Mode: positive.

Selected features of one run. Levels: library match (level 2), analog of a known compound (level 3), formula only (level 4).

{"id": 1, "rt_sec": 76, "precursor_mz": 174.1127, "z": "1+", "MZ": [57.0705, 70.0656, 72.0811, 84.0810, 85.0650, 86.0967, 90.0552, 95.0855, 122.0194, 126.9556, 128.0169, 130.0391, 138.0912, 144.9661, 146.0602, 148.9770, 150.0143, 151.0176, 151.9379, 156.1023, 156.1387, 174.1126], "rel_int": [18, 8, 9, 7, 10, 11, 41, 7, 29, 9, 11, 8, 7, 8, 23, 11, 30, 9, 20, 100, 8, 18], "ion": ["C4H9+", "C4H8N+", "C4H10N+", "C5H10N+ (loss of C3H6O3)", "C5H9O+ (loss of C3H7NO2)", "C5H12N+ (loss of C3H4O3)", "C3H8NO2+ (loss of C5H8O)", "C7H11+ (loss of CH5NO3)", "", "", "", "", "C8H12NO+ (loss of 2 H2O)", "", "", "", "", "", "", "C8H14NO2+ (loss of H2O)", "", "C8H16NO3+ precursor"]}
-> Likely formula C8H15NO3 ([M+H]+, ion C8H16NO3+).

{"id": 2, "rt_sec": 77, "precursor_mz": 205.0975, "z": "1+", "MZ": [84.0445, 118.0653, 126.0549, 128.9508, 132.0811, 138.0551, 144.0809, 146.0602, 147.0637, 159.0923, 163.9408, 170.0603, 181.9508, 188.0708, 189.0746, 205.0973], "rel_int": [1, 8, 2, 3, 4, 1, 13, 80, 3, 9, 4, 4, 2, 100, 6, 2], "ion": ["", "C8H8N+ (loss of C3H5NO2)", "", "", "C9H10N+ (loss of C2H3NO2)", "", "C10H10N+ (loss of CH3NO2)", "C9H8NO+ (loss of C2H5NO)", "", "C10H11N2+ (loss of CH2O2)", "", "C11H8NO+ (loss of H2O + NH3)", "", "C11H10NO2+ (loss of NH3)", "", "C11H13N2O2+ precursor"]}
-> Level 2: Tryptophan | C11H12N2O2 | [M+H]+ | NC(Cc1c[nH]c2ccccc12)C(=O)O Ambiguous: O=C(O)CNCc1c[nH]c2ccccc12 fits too. Belongs to Organoheterocyclic compounds > Indoles and derivatives.

{"id": 3, "rt_sec": 80, "precursor_mz": 300.1915, "z": "1+", "MZ": [70.0655, 71.0687, 72.0812, 84.0444, 84.0810, 86.0966, 114.0663, 116.0707, 132.1020, 141.1024, 157.1336, 169.0974, 170.1011, 187.1080, 203.1395, 229.1549, 300.1917], "rel_int": [100, 2, 1, 2, 2, 6, 10, 2, 5, 43, 3, 39, 2, 1, 7, 7, 13], "ion": ["C4H8N+", "", "", "", "", "C5H12N+", "C4H8N3O+", "", "C6H14NO2+", "C7H13N2O+", "", "C8H13N2O2+", "", "", "C9H19N2O3+ (loss of C5H7NO)", "C11H21N2O3+ (loss of C3H5NO)", "C14H26N3O4+ precursor"]}
-> Likely formula C14H25N3O4 ([M+H]+, ion C14H26N3O4+). Class: Carboxylic acids and derivatives.
Structure candidates for C14H25N3O4 [M+H]+, most likely first: Ala-Ile-Pro, CCC(C)C(NC(=O)C(C)N)C(=O)N1CCCC1C(=O)O (0.20); Ala-Leu-Pro, CC(C)CC(NC(=O)C(C)N)C(=O)N1CCCC1C(=O)O (0.07); none of these (0.73)

{"id": 4, "rt_sec": 81, "precursor_mz": 417.2346, "z": "1+", "MZ": [51.9553, 70.0654, 72.0812, 84.0444, 84.0809, 86.0966, 87.9548, 116.0705, 118.0864, 129.1019, 136.0765, 143.1182, 147.0764, 164.0711, 171.1128, 173.0924, 182.0824, 185.1291, 247.1285], "rel_int": [3, 36, 52, 7, 10, 100, 4, 5, 8, 6, 5, 27, 18, 7, 17, 6, 5, 6, 30], "ion": ["", "C4H8N+", "C4H10N+", "C4H6NO+", "C5H10N+", "C5H12N+", "", "C5H10NO2+", "C5H12NO2+", "C6H13N2O+", "C8H10NO+", "C7H15N2O+", "C5H11N2O3+", "C9H10NO2+", "C8H15N2O2+", "C7H13N2O3+", "", "C9H17N2O2+", "C10H19N2O5+"]}
-> Likely formula C18H32N4O7 ([M+H]+, ion C18H33N4O7+). Class: Polypeptides.

{"id": 5, "rt_sec": 86, "precursor_mz": 360.1560, "z": "1+", "MZ": [70.0655, 72.0811, 84.0811, 86.0966, 129.1022, 130.0654, 143.1179, 144.0809, 145.0763, 154.0650, 156.0807, 169.0762, 170.0601, 171.0919, 189.1234, 197.0710, 199.1803, 215.0821, 217.0972, 314.1494, 316.1657, 360.1544], "rel_int": [12, 25, 16, 39, 10, 6, 15, 9, 22, 27, 10, 21, 15, 100, 6, 5, 10, 52, 11, 26, 13, 5], "ion": ["C4H8N+", "C4H10N+", "C5H10N+", "C5H12N+", "C6H13N2O+", "C9H8N+", "C7H15N2O+", "C10H10N+", "C9H9N2+", "C11H8N+", "C11H10N+", "C11H9N2+", "C11H8NO+", "C11H11N2+", "C8H17N2O3+", "C12H9N2O+", "", "C12H11N2O2+", "C12H13N2O2+", "C17H20N3O3+ (loss of CH2O2)", "C17H22N3O3+ (loss of CO2)", "C18H22N3O5+ precursor"]}
-> Likely formula C18H21N3O5 ([M+H]+, ion C18H22N3O5+).
Structure candidates for C18H21N3O5 [M+H]+, most likely first: CC(C)C(NC(=O)C1Cc2c([nH]c3ccccc23)C(C(=O)O)N1)C(=O)O (in silico) (0.10); none of these (0.90)
